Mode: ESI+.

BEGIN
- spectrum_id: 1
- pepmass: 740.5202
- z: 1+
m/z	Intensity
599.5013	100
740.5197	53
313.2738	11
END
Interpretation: Composition C41H75NO8P+; not identified further. Likely class: Glycerophospholipids. RT 6.4 min.
Annotated peaks: 313.2738 C19H37O3+ | 599.5013 C39H67O4+ | 740.5197 C41H75NO8P+ (precursor)

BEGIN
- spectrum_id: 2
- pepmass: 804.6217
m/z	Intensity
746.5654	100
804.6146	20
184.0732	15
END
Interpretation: No confident match or formula. RT 6.4 min.

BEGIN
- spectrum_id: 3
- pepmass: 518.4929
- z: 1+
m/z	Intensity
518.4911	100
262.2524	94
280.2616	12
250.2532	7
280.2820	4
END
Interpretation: Composition C34H64NO2+; not identified further. RT 6.4 min.
Annotated peaks: 250.2532 C17H32N+ | 262.2524 C18H32N+ | 280.2616 C18H34NO+ | 518.4911 C34H64NO2+ (precursor)

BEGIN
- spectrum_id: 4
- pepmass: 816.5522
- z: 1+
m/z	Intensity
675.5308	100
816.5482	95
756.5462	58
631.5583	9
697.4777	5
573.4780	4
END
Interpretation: [M+H]+ of PE 42:8, C47H78NO8P (rule-based lipid annotation). RT 6.6 min.

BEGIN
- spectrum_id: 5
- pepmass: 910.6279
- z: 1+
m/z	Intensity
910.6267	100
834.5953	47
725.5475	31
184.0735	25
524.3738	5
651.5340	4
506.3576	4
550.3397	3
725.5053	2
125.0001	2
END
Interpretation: Fragments are those of a phosphatidylcholine. Mass fits PC 46:10, C54H88NO8P, as [M+H]+. RT 6.7 min.
Annotated peaks: 184.0735 C5H15NO4P+ | 834.5953 C48H85NO8P+ (loss of C6H4) | 910.6267 C54H89NO8P+ (precursor)

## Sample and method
Organism or sample type: Mus musculus
Material: Retina
Health: control
Method: positive ion mode
Genotype: db/m control
Data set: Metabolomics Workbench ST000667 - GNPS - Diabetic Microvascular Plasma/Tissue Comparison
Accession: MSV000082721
